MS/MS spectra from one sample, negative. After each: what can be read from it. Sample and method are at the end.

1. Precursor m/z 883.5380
78.9581 100 O3P-
79.8759 7
96.9690 15 H2O4P-
138.0925 7
152.9955 32 C3H6O5P-
164.8584 9
165.0621 12
241.0131 19
281.2503 64
307.1812 9
660.1929 12
796.4888 9
Annotation: Ion C47H80O13P-, likely [M-H]- of C47H81O13P; structure open. Retention time: 861 s. Energy setting: 30.

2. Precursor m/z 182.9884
68.9946 63 CF3-
112.9847 100 C2F3O2-
Annotation: Ion formula C3HF6O2-; adduct and structure open. Retention time: 862 s. Energy setting: 30.

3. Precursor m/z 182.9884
68.9946 56 CF3-
112.9847 100 C2F3O2-
Annotation: Ion formula C3HF6O2-; adduct and structure open. Class: Organooxygen compounds. Retention time: 868 s. Energy setting: 30.

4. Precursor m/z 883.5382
78.9579 100 O3P-
96.9683 19 H2O4P-
111.0124 8
152.9955 32 C3H6O5P-
165.0570 14
241.0130 40
281.2501 80
331.8873 9
416.1170 9
432.0117 9
542.2685 9
Annotation: Ion C47H80O13P-, likely [M-H]- of C47H81O13P; structure open. Retention time: 869 s. Energy setting: 30.

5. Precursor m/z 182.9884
68.9946 60 CF3-
112.9847 100 C2F3O2-
Annotation: Ion formula C3HF6O2-; adduct and structure open. Class: Organooxygen compounds. Retention time: 875 s. Energy setting: 30.

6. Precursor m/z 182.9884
68.9946 56 CF3-
112.9847 100 C2F3O2-
Annotation: Ion formula C3HF6O2-; adduct and structure open. Retention time: 882 s. Energy setting: 30.

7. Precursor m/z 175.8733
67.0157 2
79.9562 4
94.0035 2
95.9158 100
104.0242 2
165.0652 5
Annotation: Unassigned. Retention time: 885 s. Energy setting: 30.

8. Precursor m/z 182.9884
68.9946 59 CF3-
112.9847 100 C2F3O2-
Annotation: Ion formula C3HF6O2-; adduct and structure open. Retention time: 888 s. Energy setting: 30.

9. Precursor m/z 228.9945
68.9945 31 CF3-
70.0585 17
112.9847 100 C2F3O2-
121.0063 16
156.1326 17
165.0093 21
165.0298 19
165.0609 32
165.1056 17
182.9881 22 C3HF6O2-
Annotation: Ion formula C4H3F6O4-; adduct and structure open. Retention time: 890 s. Energy setting: 30.

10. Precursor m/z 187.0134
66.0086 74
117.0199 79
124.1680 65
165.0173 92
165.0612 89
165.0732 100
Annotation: Unassigned. Retention time: 901 s. Energy setting: 30.

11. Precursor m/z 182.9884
68.9946 64 CF3-
112.9847 100 C2F3O2-
Annotation: Ion formula C3HF6O2-; adduct and structure open. Retention time: 902 s. Energy setting: 30.

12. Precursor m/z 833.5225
66.9686 9
78.9580 99 O3P-
96.9685 15 H2O4P-
152.9953 44 C3H6O5P-
165.0758 16 C6H13O5-
207.9309 11
241.0130 28
253.2189 87
281.2492 100 C18H33O2-
432.0164 13
480.8337 14
660.2928 20
Annotation: Fragments are those of a phosphatidylinositol. Mass fits PI 16:1_18:1, C43H79O13P, as [M-H]-. Retention time: 905 s. Energy setting: 30.

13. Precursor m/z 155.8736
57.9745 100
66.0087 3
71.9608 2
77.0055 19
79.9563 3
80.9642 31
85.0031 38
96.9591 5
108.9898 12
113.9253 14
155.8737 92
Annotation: No confident match or formula. Retention time: 912 s. Energy setting: 30.

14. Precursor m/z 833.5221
61.0093 11
61.9869 10
78.9577 88 O3P-
89.0632 10
96.9687 11 H2O4P-
102.9475 10
152.9953 42 C3H6O5P-
165.0021 16 C4H5O7-
165.0546 21 C9H9O3-
241.0128 48
253.2186 84
281.2491 100 C18H33O2-
417.5045 13
432.0483 14
660.2142 16
Annotation: Head-group and chain ions give phosphatidylinositol: PI 16:1_18:1, C43H79O13P, [M-H]-. Chain lengths come from the fragments; sn-positions and double-bond positions are open. Retention time: 913 s. Energy setting: 30.

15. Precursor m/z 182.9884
68.9946 59 CF3-
112.9847 100 C2F3O2-
Annotation: Ion formula C3HF6O2-; adduct and structure open. Retention time: 915 s. Energy setting: 30.

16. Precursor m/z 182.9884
68.9946 60 CF3-
112.9847 100 C2F3O2-
Annotation: Ion formula C3HF6O2-; adduct and structure open. Class: Organooxygen compounds. Retention time: 922 s. Energy setting: 30.

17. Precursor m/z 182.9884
68.9946 60 CF3-
112.9847 100 C2F3O2-
Annotation: Ion formula C3HF6O2-; adduct and structure open. Retention time: 929 s. Energy setting: 30.

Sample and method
Species: Homo sapiens
Instrument: Thermo Q Exactive Orbitrap
Strain: T24 bladder cancer cell line
Method: negative mode, reversed phase
Material: cultured cells
Time: 24 h
Treatment: normoxia (control)
Run details: chromatography: Reversed phase; Acquity UPLC HSS T3 (150 x 2.1mm,1.8um)
Data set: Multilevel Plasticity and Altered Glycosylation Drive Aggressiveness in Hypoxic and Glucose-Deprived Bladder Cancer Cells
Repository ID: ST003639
